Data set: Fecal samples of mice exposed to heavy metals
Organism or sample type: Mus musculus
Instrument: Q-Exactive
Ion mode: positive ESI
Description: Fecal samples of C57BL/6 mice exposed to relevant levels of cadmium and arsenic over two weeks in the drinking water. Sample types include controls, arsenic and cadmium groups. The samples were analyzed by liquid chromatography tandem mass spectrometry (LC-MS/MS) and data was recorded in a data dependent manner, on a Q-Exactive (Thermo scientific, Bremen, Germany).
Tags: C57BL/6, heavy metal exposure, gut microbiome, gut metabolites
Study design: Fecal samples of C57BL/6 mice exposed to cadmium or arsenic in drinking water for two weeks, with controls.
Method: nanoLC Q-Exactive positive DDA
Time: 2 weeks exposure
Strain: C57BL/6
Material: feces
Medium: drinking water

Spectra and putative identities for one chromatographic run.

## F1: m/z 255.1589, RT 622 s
mass=219.1383;height=1000 <C14H19O2+ (2 H2O lost)>
mass=209.0931;height=982
mass=159.1171;height=748 <C12H15+ (C2H8O4 lost)>
mass=139.0757;height=722 <C8H11O2+>
mass=135.0807;height=656 <C9H11O+>
mass=163.1119;height=590 <C11H15O+ (C3H8O3 lost)>
mass=107.0860;height=573 <C8H11+>
mass=119.0859;height=565 <C9H11+>
mass=95.0861;height=558 <C7H11+>
mass=93.0704;height=547 <C7H9+>
mass=147.0807;height=544
mass=163.0755;height=534
mass=137.0964;height=527 <C9H13O+>
mass=195.0308;height=517
mass=145.1013;height=506 <C11H13+>
mass=179.1071;height=490 <C11H15O2+ (C3H8O2 lost)>
mass=201.0914;height=479
mass=173.1329;height=460 <C13H17+ (CH6O4 lost)>
ID: Ion formula C14H23O4+; adduct and structure open.

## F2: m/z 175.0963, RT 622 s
mass=83.0860;height=1000 <C6H11+ (C2H4O4 lost)>
mass=111.0807;height=406 <C7H11O+ (CH2O2 + H2O lost)>
mass=157.0859;height=246 <C8H13O3+ (H2O lost)>
mass=175.0965;height=187 <C8H15O4+ (precursor)>
mass=69.0706;height=126 <C5H9+>
mass=55.0550;height=121 <C4H7+>
mass=139.0754;height=74 <C8H11O2+ (2 H2O lost)>
mass=129.0912;height=73 <C7H13O2+ (CH2O2 lost)>
mass=87.0809;height=23 <C5H11O+ (C3H4O3 lost)>
mass=93.0703;height=20 <C7H9+ (CH6O4 lost)>
mass=55.0187;height=14 <C3H3O+>
mass=121.0650;height=12 <C8H9O+ (3 H2O lost)>
mass=67.0550;height=12 <C5H7+>
mass=84.0893;height=12
mass=97.0652;height=11 <C6H9O+ (C2H6O3 lost)>
mass=95.0860;height=11 <C7H11+ (CH4O4 lost)>
ID: [M+H]+ of Suberic acid (C8H14O4); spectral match. C(CCCCCC(=O)O)C(=O)O

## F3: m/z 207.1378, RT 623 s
mass=87.0446;height=1000 <C4H7O2+>
mass=161.0963;height=887 <C11H13O+ (C2H6O lost)>
mass=161.1326;height=765 <C12H17+ (CH2O2 lost)>
mass=119.0859;height=544 <C9H11+ (C4H8O2 lost)>
mass=189.0913;height=395
mass=103.0217;height=332
mass=207.1382;height=315 <C13H19O2+ (precursor)>
mass=133.1014;height=312 <C10H13+ (C3H6O2 lost)>
mass=179.1069;height=209 <C11H15O2+ (C2H4 lost)>
mass=189.1276;height=197 <C13H17O+ (H2O lost)>
mass=105.0703;height=185 <C8H9+>
mass=125.0600;height=176 <C7H9O2+ (C6H10 lost)>
mass=91.0548;height=151 <C7H7+>
mass=163.1120;height=149 <C11H15O+ (C2H4O lost)>
mass=147.0806;height=144 <C10H11O+ (C3H8O lost)>
mass=143.0857;height=142 <C11H11+ (C2H8O2 lost)>
mass=107.0860;height=138 <C8H11+>
mass=117.0702;height=119 <C9H9+ (C4H10O2 lost)>
ID: Ion formula C13H19O2+; adduct and structure open.

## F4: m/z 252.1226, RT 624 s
mass=136.0758;height=1000 <C8H10NO+ tyrosine immonium>
mass=165.0547;height=539 <C9H9O3+ from *C(Cc1ccc(O)cc1)C(=O)O>
mass=182.0813;height=454 <C9H12NO3+ from *NC(Cc1ccc(O)cc1)C(=O)O>
mass=71.0499;height=66 <C4H7O+ from *C(=O)CCC>
mass=123.0443;height=44 <C7H7O2+>
mass=119.0494;height=43 <C8H7O+>
mass=147.0442;height=37 <C9H7O2+>
mass=120.0811;height=36 <C8H10N+ phenylalanine immonium>
mass=206.1178;height=32 <C12H16NO2+ (CH2O2 lost)>
mass=91.0547;height=22 <C7H7+ benzyl/tropylium>
mass=137.0795;height=15
mass=70.0659;height=11
mass=136.0367;height=10
mass=166.0864;height=10 <C9H12NO2+ (C4H6O2 lost)>
ID: Level 2: Tyr-C4:0 | C13H17NO4 | [M+H]+ | CCCC(=O)NC(Cc1ccc(O)cc1)C(=O)O

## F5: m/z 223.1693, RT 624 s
mass=95.0860;height=1000 <C7H11+>
mass=81.0705;height=443 <C6H9+>
mass=123.1171;height=349 <C9H15+>
mass=109.1016;height=339 <C8H13+>
mass=107.0859;height=334 <C8H11+>
mass=223.1694;height=318 <C14H23O2+ (precursor)>
mass=163.1482;height=300 <C12H19+ (C2H4O2 lost)>
mass=205.1590;height=130 <C14H21O+ (H2O lost)>
mass=121.1015;height=112 <C9H13+>
mass=187.1484;height=89 <C14H19+ (2 H2O lost)>
mass=93.0704;height=82 <C7H9+>
mass=67.0550;height=72 <C5H7+>
mass=177.1640;height=68 <C13H21+ (CH2O2 lost)>
mass=149.0963;height=52 <C10H13O+ (C4H10O lost)>
mass=163.1120;height=48 <C11H15O+ (C3H8O lost)>
mass=87.0447;height=44 <C4H7O2+>
mass=123.0808;height=44 <C8H11O+>
mass=161.1326;height=41 <C12H17+ (C2H6O2 lost)>
ID: Ion formula C14H23O2+; adduct and structure open.

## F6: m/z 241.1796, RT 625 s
mass=95.0860;height=1000 <C7H11+>
mass=223.1693;height=837 <C14H23O2+ (H2O lost)>
mass=81.0705;height=434 <C6H9+>
mass=123.1171;height=358 <C9H15+>
mass=107.0859;height=325 <C8H11+>
mass=163.1483;height=323 <C12H19+ (C2H6O3 lost)>
mass=109.1016;height=305 <C8H13+>
mass=205.1589;height=213 <C14H21O+ (2 H2O lost)>
mass=177.0912;height=190
mass=163.1119;height=139 <C11H15O+ (C3H10O2 lost)>
mass=121.1015;height=127 <C9H13+>
mass=187.1484;height=121 <C14H19+ (3 H2O lost)>
mass=149.0963;height=108
mass=177.1637;height=103 <C13H21+ (CH2O2 + H2O lost)>
mass=163.0755;height=99
mass=153.0184;height=98
mass=205.1226;height=95
mass=223.0980;height=94
ID: Ion formula C14H25O3+; adduct and structure open.

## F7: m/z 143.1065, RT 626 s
mass=97.1017;height=1000 <C7H13+ (CH2O2 lost)>
mass=55.0552;height=714 <C4H7+ (C4H8O2 lost)>
mass=83.0862;height=628 <C6H11+ (C2H4O2 lost)>
mass=69.0707;height=498 <C5H9+ (C3H6O2 lost)>
mass=97.0654;height=426 <C6H9O+ (C2H6O lost)>
mass=125.0964;height=383 <C8H13O+ (H2O lost)>
mass=85.0655;height=192 <C5H9O+ (C3H6O lost)>
mass=107.0860;height=187 <C8H11+ (2 H2O lost)>
mass=143.1068;height=186 <C8H15O2+ (precursor)>
mass=71.0499;height=179 <C4H7O+ (C4H8O lost)>
mass=79.0550;height=177 <C6H7+ (C2H8O2 lost)>
mass=125.0600;height=160
mass=83.0498;height=159 <C5H7O+ (C3H8O lost)>
mass=81.0705;height=149 <C6H9+ (C2H6O2 lost)>
mass=125.0712;height=118
mass=85.0291;height=108 <C4H5O2+ (C4H10 lost)>
mass=54.0348;height=93
mass=69.0343;height=90 <C4H5O+ (C4H10O lost)>
ID: Ion formula C8H15O2+; adduct and structure open. Possibly formed in the source.

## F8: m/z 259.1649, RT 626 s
mass=223.1443;height=1000 <C12H19N2O2+ (2 H2O lost)>
mass=154.1228;height=311 <C9H16NO+>
mass=241.1552;height=233 <C12H21N2O3+ (H2O lost)>
mass=114.0917;height=171 <C6H12NO+>
mass=72.0816;height=139 <C4H10N+>
mass=179.1069;height=132 <C11H15O2+ (CH8N2O2 lost)>
mass=118.0866;height=127 <C5H12NO2+>
mass=142.0865;height=116 <C7H12NO2+>
mass=180.1386;height=110 <C11H18NO+ (CH5NO3 lost)>
mass=172.1335;height=84 <C9H18NO2+ (C3H5NO2 lost)>
mass=165.0912;height=78 <C10H13O2+ (C2H10N2O2 lost)>
mass=198.1492;height=67 <C11H20NO2+ (CH3NO2 lost)>
mass=177.0913;height=61 <C11H13O2+ (CH10N2O2 lost)>
mass=207.1020;height=42
mass=205.1224;height=42
mass=225.1123;height=39
mass=119.0857;height=37
mass=137.0964;height=35
ID: Ion C12H23N2O4+, likely [M+H]+ of C12H22N2O4; structure open.

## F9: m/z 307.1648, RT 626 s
mass=164.0707;height=1000 <C9H10NO2+>
mass=138.0915;height=346 <C8H12NO+>
mass=182.0815;height=218 <C9H12NO3+>
mass=152.0708;height=178 <C8H10NO2+>
mass=136.0758;height=67 <C8H10NO+>
mass=162.0553;height=48 <C9H8NO2+>
mass=72.0815;height=44 <C4H10N+>
mass=126.0916;height=41 <C7H12NO+>
mass=170.0813;height=35
mass=261.0985;height=31
mass=124.0760;height=25
mass=261.1251;height=22
mass=190.0503;height=20
mass=95.0861;height=13
mass=81.0706;height=13
mass=165.0741;height=11
mass=150.0551;height=11
mass=91.0548;height=11
ID: Ion formula C16H23N2O4+; adduct and structure open.

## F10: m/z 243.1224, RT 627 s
mass=179.1068;height=1000 <C11H15O2+ (CH2O2 + H2O lost)>
mass=165.0911;height=631 <C10H13O2+ (C2H6O3 lost)>
mass=119.0858;height=591 <C9H11+>
mass=161.0962;height=387 <C11H13O+ (CH6O4 lost)>
mass=189.0912;height=174 <C12H13O2+ (3 H2O lost)>
mass=137.0963;height=167 <C9H13O+>
mass=133.1014;height=148 <C10H13+>
mass=207.1018;height=143 <C12H15O3+ (2 H2O lost)>
mass=147.0806;height=72 <C10H11O+ (C2H8O4 lost)>
mass=125.0600;height=53 <C7H9O2+>
mass=91.0547;height=49 <C7H7+>
mass=117.0702;height=49 <C9H9+>
mass=225.1122;height=48 <C12H17O4+ (H2O lost)>
mass=197.1169;height=35
mass=107.0860;height=33
mass=163.1119;height=32
mass=121.1015;height=30
mass=151.1120;height=28
ID: Ion formula C12H19O5+; adduct and structure open.

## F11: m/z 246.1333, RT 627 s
mass=86.0971;height=1000 <C5H12N+>
mass=182.1179;height=558 <C10H16NO2+ (CH2O2 + H2O lost)>
mass=114.0554;height=263 <C5H8NO2+>
mass=132.1022;height=205 <C6H14NO2+>
mass=200.1286;height=185 <C10H18NO3+ (CH2O2 lost)>
mass=87.0447;height=167 <C4H7O2+>
mass=163.1484;height=166
mass=115.0394;height=132 <C5H7O3+>
mass=164.1518;height=94
mass=209.1541;height=78
mass=97.0290;height=77 <C5H5O2+>
mass=107.0860;height=77 <C8H11+>
mass=69.0707;height=62 <C5H9+>
mass=133.1014;height=55 <C10H13+>
mass=172.0956;height=53
mass=210.1582;height=53
mass=193.1229;height=52
mass=121.1016;height=49 <C9H13+>
ID: Ion C11H20NO5+, likely [M+H]+ of C11H19NO5; structure open.

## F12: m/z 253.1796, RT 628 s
mass=235.1694;height=1000 <C15H23O2+ (H2O lost)>
mass=197.0812;height=993
mass=123.0808;height=819 <C8H11O+>
mass=95.0861;height=786 <C7H11+>
mass=236.1113;height=750
mass=81.0706;height=631 <C6H9+>
mass=107.0860;height=570 <C8H11+>
mass=119.0859;height=460 <C9H11+>
mass=208.1104;height=439
mass=137.0794;height=426
mass=217.1588;height=416 <C15H21O+ (2 H2O lost)>
mass=109.1016;height=410 <C8H13+>
mass=189.0939;height=409
mass=175.1120;height=385 <C12H15O+ (C3H10O2 lost)>
mass=175.1484;height=383 <C13H19+ (C2H6O3 lost)>
mass=136.0758;height=382
mass=133.1014;height=363 <C10H13+>
mass=183.0852;height=318
ID: Ion formula C15H25O3+; adduct and structure open.

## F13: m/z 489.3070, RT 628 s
mass=233.1649;height=1000 <C14H21N2O+>
mass=86.0970;height=765 <C5H12N+>
mass=261.1601;height=433 <C15H21N2O2+>
mass=116.0710;height=429 <C5H10NO2+>
mass=120.0811;height=298 <C8H10N+>
mass=229.1550;height=184 <C11H21N2O3+>
mass=170.0603;height=130 <C11H8NO+>
mass=70.0659;height=71 <C4H8N+>
mass=215.0820;height=56 <C12H11N2O2+>
mass=72.0815;height=26
mass=69.0707;height=26
mass=213.1237;height=24
mass=234.1685;height=19
mass=257.0898;height=18
mass=84.0815;height=16
mass=235.1082;height=16
mass=269.1295;height=16
mass=262.1643;height=11
ID: Ion formula C26H41N4O5+; adduct and structure open. Likely class: Polypeptides.

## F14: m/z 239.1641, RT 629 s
mass=179.1069;height=1000 <C11H15O2+ (C3H8O lost)>
mass=193.1591;height=371 <C13H21O+ (CH2O2 lost)>
mass=123.0808;height=346 <C8H11O+>
mass=175.1485;height=326 <C13H19+ (CH2O2 + H2O lost)>
mass=69.0343;height=197 <C4H5O+>
mass=119.0859;height=155 <C9H11+>
mass=135.1171;height=116 <C10H15+>
mass=221.1537;height=110 <C14H21O2+ (H2O lost)>
mass=81.0706;height=104 <C6H9+>
mass=95.0861;height=102 <C7H11+>
mass=137.0964;height=99 <C9H13O+>
mass=109.1017;height=92 <C8H13+>
mass=133.1015;height=91 <C10H13+>
mass=203.1435;height=78 <C14H19O+ (2 H2O lost)>
mass=107.0860;height=75 <C8H11+>
mass=161.1327;height=74 <C12H17+ (C2H6O3 lost)>
mass=147.1170;height=63 <C11H15+ (C3H8O3 lost)>
mass=97.0653;height=62 <C6H9O+>
ID: Ion formula C14H23O3+; adduct and structure open.

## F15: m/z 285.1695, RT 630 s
mass=267.1594;height=1000 <C15H23O4+ (H2O lost)>
mass=249.1488;height=667 <C15H21O3+ (2 H2O lost)>
mass=169.0862;height=569 <C9H13O3+>
mass=207.1383;height=557 <C13H19O2+ (C2H6O3 lost)>
mass=219.1382;height=539 <C14H19O2+ (CH6O3 lost)>
mass=231.1382;height=439 <C15H19O2+ (3 H2O lost)>
mass=203.1435;height=428 <C14H19O+ (CH6O4 lost)>
mass=191.1069;height=415 <C12H15O2+ (C3H10O3 lost)>
mass=189.1278;height=361 <C13H17O+ (C2H8O4 lost)>
mass=237.1488;height=283 <C14H21O3+ (CH4O2 lost)>
mass=225.0915;height=268
mass=209.1174;height=244 <C12H17O3+ (C3H8O2 lost)>
mass=95.0861;height=231 <C7H11+>
mass=161.1327;height=224 <C12H17+>
mass=221.1537;height=218 <C14H21O2+ (CH2O2 + H2O lost)>
mass=97.0653;height=216 <C6H9O+>
mass=109.0652;height=193 <C7H9O+>
mass=107.0860;height=176 <C8H11+>
ID: Ion formula C15H25O5+; adduct and structure open.

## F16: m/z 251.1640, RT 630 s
mass=135.0807;height=1000 <C9H11O+>
mass=191.1433;height=695 <C13H19O+ (C2H4O2 lost)>
mass=173.1327;height=613 <C13H17+ (C2H6O3 lost)>
mass=136.0758;height=520
mass=233.1538;height=503 <C15H21O2+ (H2O lost)>
mass=215.1433;height=487 <C15H19O+ (2 H2O lost)>
mass=107.0860;height=469 <C8H11+>
mass=187.1484;height=418 <C14H19+ (CH2O2 + H2O lost)>
mass=95.0861;height=372 <C7H11+>
mass=93.0704;height=366 <C7H9+>
mass=81.0706;height=354 <C6H9+>
mass=145.1014;height=348 <C11H13+>
mass=235.1078;height=336
mass=165.0548;height=319 <C9H9O3+ (C6H14 lost)>
mass=123.0808;height=299 <C8H11O+>
mass=133.1015;height=296 <C10H13+>
mass=83.0862;height=280 <C6H11+>
mass=179.1068;height=273 <C11H15O2+ (C4H8O lost)>
ID: Ion formula C15H23O3+; adduct and structure open.

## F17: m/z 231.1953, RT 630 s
mass=177.1638;height=1000 <C13H21+ (3 H2O lost)>
mass=121.1014;height=280 <C9H13+>
mass=99.0808;height=205 <C6H11O+>
mass=95.0860;height=155 <C7H11+>
mass=107.0859;height=143 <C8H11+>
mass=195.1745;height=123 <C13H23O+ (2 H2O lost)>
mass=135.1170;height=115 <C10H15+ (C3H12O3 lost)>
mass=111.0808;height=98 <C7H11O+>
mass=81.0705;height=71 <C6H9+>
mass=213.1851;height=59 <C13H25O2+ (H2O lost)>
mass=137.1326;height=53 <C10H17+ (C3H10O3 lost)>
mass=149.1326;height=48 <C11H17+ (C2H10O3 lost)>
mass=93.0704;height=44 <C7H9+>
mass=125.0963;height=44 <C8H13O+>
mass=109.1015;height=37
mass=97.1017;height=36
mass=83.0861;height=32
mass=85.0654;height=29
ID: Ion C13H27O3+, likely [M+H]+ of C13H26O3; structure open.

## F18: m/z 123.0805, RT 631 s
mass=123.0808;height=1000 <C8H11O+ (precursor)>
mass=81.0706;height=327 <C6H9+ (C2H2O lost)>
mass=79.0550;height=250 <C6H7+ (C2H4O lost)>
mass=95.0497;height=221 <C6H7O+ (C2H4 lost)>
mass=95.0861;height=191 <C7H11+ (CO lost)>
mass=67.0551;height=175 <C5H7+ (C3H4O lost)>
mass=105.0341;height=38
mass=93.0704;height=27 <C7H9+ (CH2O lost)>
mass=55.0552;height=24 <C4H7+ (C4H4O lost)>
mass=105.0449;height=22
mass=105.0703;height=20 <C8H9+ (H2O lost)>
mass=108.0576;height=20
mass=57.0707;height=16 <C4H9+ (C4H2O lost)>
mass=96.0449;height=14
mass=79.0185;height=12
mass=53.0395;height=11
mass=65.0393;height=11
mass=81.0343;height=6
ID: Ion formula C8H11O+; adduct and structure open.

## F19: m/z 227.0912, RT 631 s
mass=167.0704;height=1000 <C9H11O3+ (C2H4O2 lost)>
mass=167.1066;height=867
mass=149.0962;height=824 <C10H13O+ (CH2O4 lost)>
mass=145.1013;height=208
mass=191.1069;height=196
mass=109.1015;height=177 <C8H13+>
mass=163.1119;height=168
mass=131.0857;height=144 <C10H11+ (CH4O5 lost)>
mass=107.0859;height=141 <C8H11+>
mass=121.1014;height=130 <C9H13+>
mass=209.1174;height=123
mass=177.0548;height=79 <C10H9O3+ (CH6O2 lost)>
mass=105.0703;height=79 <C8H9+>
mass=76.0400;height=64
mass=133.1014;height=60
mass=147.1170;height=58
mass=123.1171;height=56
mass=81.0705;height=52 <C6H9+>
ID: Ion C11H15O5+, likely [M+H]+ of C11H14O5; structure open.

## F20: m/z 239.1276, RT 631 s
mass=179.1069;height=1000 <C11H15O2+ (C2H4O2 lost)>
mass=193.1591;height=498
mass=175.1485;height=371
mass=123.0808;height=340 <C8H11O+>
mass=69.0343;height=177 <C4H5O+>
mass=135.1171;height=161 <C10H15+>
mass=221.1537;height=156
mass=119.0859;height=134 <C9H11+>
mass=81.0706;height=97 <C6H9+>
mass=133.1014;height=94 <C10H13+>
mass=109.1016;height=92 <C8H13+>
mass=111.0809;height=92 <C7H11O+>
mass=137.0599;height=88 <C8H9O2+>
mass=95.0861;height=86 <C7H11+>
mass=83.0498;height=83 <C5H7O+>
mass=137.0963;height=81 <C9H13O+>
mass=203.1434;height=76
mass=107.0859;height=73 <C8H11+>
ID: Ion formula C13H19O4+; adduct and structure open.

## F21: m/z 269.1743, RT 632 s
mass=179.1069;height=1000 <C11H15O2+ (C4H10O2 lost)>
mass=135.0806;height=890 <C9H11O+>
mass=233.1538;height=570 <C15H21O2+ (2 H2O lost)>
mass=215.1433;height=500 <C15H19O+ (3 H2O lost)>
mass=191.1434;height=482 <C13H19O+ (C2H6O3 lost)>
mass=173.1327;height=375 <C13H17+ (C2H8O4 lost)>
mass=187.1484;height=364 <C14H19+ (CH6O4 lost)>
mass=252.1597;height=359
mass=107.0860;height=319 <C8H11+>
mass=95.0861;height=313 <C7H11+>
mass=81.0706;height=297 <C6H9+>
mass=123.0807;height=288 <C8H11O+>
mass=205.1590;height=243 <C14H21O+ (CH2O2 + H2O lost)>
mass=151.1120;height=241 <C10H15O+>
mass=109.1016;height=232 <C8H13+>
mass=111.0809;height=228 <C7H11O+>
mass=159.0807;height=222
mass=93.0704;height=210 <C7H9+>
ID: Ion formula C15H25O4+; adduct and structure open.

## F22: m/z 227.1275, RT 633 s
mass=167.0704;height=1000 <C9H11O3+ (C3H8O lost)>
mass=149.0961;height=243 <C10H13O+ (C2H6O3 lost)>
mass=167.1064;height=232 <C10H15O2+ (C2H4O2 lost)>
mass=121.1014;height=71 <C9H13+>
mass=177.0547;height=66
mass=107.0859;height=66 <C8H11+>
mass=145.1013;height=63 <C11H13+ (CH6O4 lost)>
mass=163.1119;height=60 <C11H15O+ (CH2O2 + H2O lost)>
mass=109.1015;height=59 <C8H13+>
mass=191.1068;height=55 <C12H15O2+ (2 H2O lost)>
mass=131.0857;height=52 <C10H11+ (C2H8O4 lost)>
mass=133.1013;height=44 <C10H13+ (C2H6O4 lost)>
mass=149.0599;height=41 <C9H9O2+ (C3H10O2 lost)>
mass=105.0703;height=34
mass=107.0496;height=31
mass=168.0737;height=30
mass=110.1048;height=28
mass=81.0705;height=27
ID: Ion C12H19O4+, likely [M+H]+ of C12H18O4; structure open.

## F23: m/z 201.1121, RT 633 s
mass=109.1016;height=1000 <C8H13+ (C2H4O4 lost)>
mass=127.1120;height=151
mass=67.0550;height=109 <C5H7+>
mass=155.1069;height=104 <C9H15O2+ (CH2O2 lost)>
mass=137.0963;height=104 <C9H13O+ (CH2O2 + H2O lost)>
mass=83.0862;height=50 <C6H11+>
mass=173.1177;height=44
mass=95.0861;height=41 <C7H11+>
mass=81.0706;height=33 <C6H9+>
mass=165.0913;height=33 <C10H13O2+ (2 H2O lost)>
mass=119.0859;height=31 <C9H11+ (CH6O4 lost)>
mass=123.1172;height=20
mass=110.1049;height=18
mass=69.0707;height=18 <C5H9+>
mass=93.0704;height=15 <C7H9+>
mass=71.0499;height=14 <C4H7O+>
mass=97.0654;height=13 <C6H9O+>
mass=123.0809;height=13 <C8H11O+ (C2H6O3 lost)>
ID: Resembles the [M+H]+ spectrum of Azelaic acid (O=C(O)CCCCCCCC(=O)O, m/z 189.1121); the precursor differs by +C. Ion C10H17O4+, neutral C10H16O4. The link is tentative.

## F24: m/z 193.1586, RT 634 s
mass=99.0809;height=1000 <C6H11O+ (C7H10 lost)>
mass=193.1591;height=391 <C13H21O+ (precursor)>
mass=133.1014;height=360 <C10H13+ (C3H8O lost)>
mass=149.0599;height=205
mass=135.1171;height=166 <C10H15+ (C3H6O lost)>
mass=147.0638;height=162
mass=109.1016;height=129 <C8H13+ (C5H8O lost)>
mass=85.0654;height=126 <C5H9O+>
mass=123.0444;height=120
mass=165.0913;height=111
mass=107.0860;height=104 <C8H11+ (C5H10O lost)>
mass=119.0859;height=88 <C9H11+ (C4H10O lost)>
mass=93.0705;height=86 <C7H9+>
mass=175.1484;height=84 <C13H19+ (H2O lost)>
mass=147.1172;height=79 <C11H15+ (C2H6O lost)>
mass=137.0964;height=78 <C9H13O+ (C4H8 lost)>
mass=105.0703;height=68 <C8H9+ (C5H12O lost)>
mass=95.0861;height=58 <C7H11+ (C6H10O lost)>
ID: Ion formula C13H21O+; adduct and structure open.

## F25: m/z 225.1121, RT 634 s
mass=119.0859;height=1000 <C9H11+>
mass=109.1016;height=780 <C8H13+>
mass=179.1068;height=778 <C11H15O2+ (CH2O2 lost)>
mass=165.0912;height=687 <C10H13O2+ (C2H4O2 lost)>
mass=161.0963;height=652 <C11H13O+ (CH2O2 + H2O lost)>
mass=137.0963;height=429 <C9H13O+ (C3H4O3 lost)>
mass=133.1014;height=352 <C10H13+ (C2H4O4 lost)>
mass=123.1171;height=306 <C9H15+>
mass=207.1384;height=306
mass=107.0860;height=269 <C8H11+>
mass=76.0401;height=255
mass=207.0652;height=243
mass=109.0652;height=231 <C7H9O+>
mass=151.1120;height=224 <C10H15O+ (C2H2O3 lost)>
mass=147.0807;height=220 <C10H11O+ (C2H6O3 lost)>
mass=189.0914;height=213 <C12H13O2+ (2 H2O lost)>
mass=123.0808;height=207 <C8H11O+>
mass=149.0963;height=202 <C10H13O+ (C2H4O3 lost)>
ID: Ion C12H17O4+, likely [M+H]+ of C12H16O4; structure open.

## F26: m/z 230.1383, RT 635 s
mass=99.0809;height=1000 <C6H11O+>
mass=109.1015;height=288 <C8H13+>
mass=81.0705;height=152 <C6H9+>
mass=212.1283;height=113 <C11H18NO3+ (H2O lost)>
mass=156.0656;height=96 <C7H10NO3+ (C4H10O lost)>
mass=230.1389;height=89 <C11H20NO4+ (precursor)>
mass=166.1227;height=75 <C10H16NO+ (CH2O2 + H2O lost)>
mass=137.0962;height=66 <C9H13O+ (C2H7NO3 lost)>
mass=76.0400;height=62 <C2H6NO2+>
mass=155.1068;height=41 <C9H15O2+ (C2H5NO2 lost)>
mass=173.1175;height=27
mass=67.0550;height=20
mass=100.0841;height=15
mass=95.0861;height=15
mass=99.1064;height=13
ID: Ion formula C11H20NO4+; adduct and structure open.

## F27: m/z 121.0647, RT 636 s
mass=121.0651;height=1000 <C8H9O+ (precursor)>
mass=93.0704;height=349 <C7H9+ (CO lost)>
mass=103.0546;height=257 <C8H7+ (H2O lost)>
mass=91.0548;height=211 <C7H7+ (CH2O lost)>
mass=95.0497;height=77 <C6H7O+ (C2H2 lost)>
mass=77.0393;height=63 <C6H5+ (C2H4O lost)>
mass=105.0452;height=34
mass=94.0737;height=7
mass=104.0580;height=5
mass=55.0188;height=5
mass=93.0936;height=5
ID: Ion formula C8H9O+; adduct and structure open. Possibly formed in the source.

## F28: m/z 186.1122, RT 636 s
mass=140.1071;height=1000 <C8H14NO+ (CH2O2 lost)>
mass=186.1129;height=509 <C9H16NO3+ (precursor)>
mass=122.0685;height=447
mass=121.0652;height=236 <C8H9O+ (CH7NO2 lost)>
mass=122.0968;height=119 <C8H12N+ (CH2O2 + H2O lost)>
mass=81.0706;height=110 <C6H9+>
mass=109.0653;height=105 <C7H9O+ (C2H7NO2 lost)>
mass=123.1172;height=93
mass=84.0814;height=88 <C5H10N+>
mass=95.0861;height=87 <C7H11+ (C2H5NO3 lost)>
mass=123.0807;height=75 <C8H11O+ (CH5NO2 lost)>
mass=112.1126;height=72 <C7H14N+ (C2H2O3 lost)>
mass=113.0601;height=61 <C6H9O2+ (C3H7NO lost)>
mass=86.0971;height=60 <C5H12N+>
mass=133.1015;height=57
mass=85.0655;height=56 <C5H9O+>
mass=141.0912;height=56 <C8H13O2+ (CH3NO lost)>
mass=144.0480;height=55
ID: Ion formula C9H16NO3+; adduct and structure open.

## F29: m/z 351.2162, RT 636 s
mass=269.1905;height=1000 <C19H25O+ (CH6O4 lost)>
mass=287.2016;height=573 <C19H27O2+ (CH2O2 + H2O lost)>
mass=333.2067;height=459 <C20H29O4+ (H2O lost)>
mass=315.1960;height=242 <C20H27O3+ (2 H2O lost)>
mass=251.1800;height=153 <C19H23+>
mass=297.1856;height=149 <C20H25O2+ (3 H2O lost)>
mass=241.1954;height=112 <C18H25+>
mass=124.0761;height=95
mass=305.1938;height=79
mass=305.2114;height=77 <C19H29O3+ (CH2O2 lost)>
mass=239.1800;height=75 <C18H23+>
mass=257.1904;height=71 <C18H25O+ (C2H6O4 lost)>
mass=285.1854;height=70 <C19H25O2+ (CH6O3 lost)>
mass=259.2062;height=68 <C18H27O+ (C2H4O4 lost)>
mass=304.1915;height=62
mass=109.1017;height=55 <C8H13+>
mass=95.0861;height=54 <C7H11+>
mass=116.0710;height=53
ID: Ion formula C20H31O5+; adduct and structure open.
